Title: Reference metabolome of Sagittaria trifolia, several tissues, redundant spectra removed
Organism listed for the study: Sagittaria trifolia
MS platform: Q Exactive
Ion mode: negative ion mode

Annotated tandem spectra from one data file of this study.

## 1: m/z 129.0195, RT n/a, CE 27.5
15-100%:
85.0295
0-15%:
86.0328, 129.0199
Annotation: Ion C5H5O4-, likely [M-H]- of C5H6O4; structure open.
Ranked candidates for C5H6O4 [M-H]-: Itaconic acid, C=C(CC(=O)O)C(=O)O: 36%; 2-(4-oxooxetan-2-yl)acetic acid, O=C(O)CC1CC(=O)O1: 4%; none of these: 60%
Peak formulas, by exact mass: 129.0199: precursor; 85.0295: C4H5O2-

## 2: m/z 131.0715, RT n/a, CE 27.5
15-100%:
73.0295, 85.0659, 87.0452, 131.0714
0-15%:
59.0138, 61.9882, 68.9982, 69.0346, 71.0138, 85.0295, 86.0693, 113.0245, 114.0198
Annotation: The ion is C6H11O3-.
Peak formulas, by exact mass: 131.0714: precursor; 87.0452: C4H7O2-; 85.0659: C5H9O-; 85.0295: C4H5O2-; 73.0295: C3H5O2-; 71.0138: C3H3O2-; 69.0346: C4H5O-; 68.9982: C3HO2-; 59.0138: C2H3O2-

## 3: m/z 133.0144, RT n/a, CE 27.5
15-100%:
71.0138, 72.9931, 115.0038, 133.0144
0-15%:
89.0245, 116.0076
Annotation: The ion is C4H5O5-. Likely class: Hydroxy acids and derivatives.
Peak formulas, by exact mass: 133.0144: precursor; 115.0038: C4H3O4-; 89.0245: C3H5O3-; 72.9931: C2HO3-; 71.0138: C3H3O2-

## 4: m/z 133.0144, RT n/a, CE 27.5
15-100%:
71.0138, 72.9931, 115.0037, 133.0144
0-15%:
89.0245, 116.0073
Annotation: The ion is C4H5O5-.
Peak formulas, by exact mass: 133.0144: precursor; 115.0037: C4H3O4-; 89.0245: C3H5O3-; 72.9931: C2HO3-; 71.0138: C3H3O2-

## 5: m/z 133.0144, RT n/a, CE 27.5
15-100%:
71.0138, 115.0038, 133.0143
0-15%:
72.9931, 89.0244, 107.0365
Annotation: The ion is C4H5O5-. Likely class: Hydroxy acids and derivatives.
Peak formulas, by exact mass: 133.0143: precursor; 115.0038: C4H3O4-; 89.0244: C3H5O3-; 72.9931: C2HO3-; 71.0138: C3H3O2-

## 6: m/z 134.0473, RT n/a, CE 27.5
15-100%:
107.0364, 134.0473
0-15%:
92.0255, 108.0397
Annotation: Best structure, with high confidence: Adenine, Nc1nc[nH]c2ncnc1-2 (C5H5N5, [M-H]-).
Ranked candidates for C5H5N5 [M-H]-: Adenine, Nc1nc[nH]c2ncnc1-2: 95%; none of these: 5%
Peak formulas, by exact mass: 134.0473: precursor; 107.0364: C4H3N4-; 92.0255: C4H2N3-

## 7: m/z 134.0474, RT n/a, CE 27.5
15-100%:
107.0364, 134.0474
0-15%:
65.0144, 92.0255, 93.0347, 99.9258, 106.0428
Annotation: Best structure, with high confidence: Adenine, Nc1nc[nH]c2ncnc1-2 (C5H5N5, [M-H]-).
Ranked candidates for C5H5N5 [M-H]-: Adenine, Nc1nc[nH]c2ncnc1-2: 93%; none of these: 7%
Peak formulas, by exact mass: 134.0474: precursor; 107.0364: C4H3N4-; 92.0255: C4H2N3-

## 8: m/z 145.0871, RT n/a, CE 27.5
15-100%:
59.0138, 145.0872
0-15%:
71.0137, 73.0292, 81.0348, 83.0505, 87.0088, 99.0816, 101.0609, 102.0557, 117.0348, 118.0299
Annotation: The ion is C7H13O3-.
Peak formulas, by exact mass: 145.0872: precursor; 101.0609: C5H9O2-; 99.0816: C6H11O-; 87.0088: C3H3O3-; 83.0505: C5H7O-; 71.0137: C3H3O2-; 59.0138: C2H3O2-

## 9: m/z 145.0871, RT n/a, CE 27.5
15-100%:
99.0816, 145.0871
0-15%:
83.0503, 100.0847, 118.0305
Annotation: The ion is C7H13O3-.
Peak formulas, by exact mass: 145.0871: precursor; 99.0816: C6H11O-

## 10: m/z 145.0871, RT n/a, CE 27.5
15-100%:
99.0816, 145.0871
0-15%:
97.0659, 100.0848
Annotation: The ion is C7H13O3-.
Peak formulas, by exact mass: 145.0871: precursor; 99.0816: C6H11O-; 97.0659: C6H9O-

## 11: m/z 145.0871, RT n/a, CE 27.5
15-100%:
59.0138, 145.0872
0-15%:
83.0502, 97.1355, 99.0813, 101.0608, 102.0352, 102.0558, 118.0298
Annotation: The ion is C7H13O3-.
Peak formulas, by exact mass: 145.0872: precursor; 101.0608: C5H9O2-; 99.0813: C6H11O-; 83.0502: C5H7O-; 59.0138: C2H3O2-

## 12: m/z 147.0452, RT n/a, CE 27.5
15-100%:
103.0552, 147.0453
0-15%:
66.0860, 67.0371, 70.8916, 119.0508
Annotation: The ion is C9H7O2-.
Peak formulas, by exact mass: 147.0453: precursor; 119.0508: C8H7O-; 103.0552: C8H7-
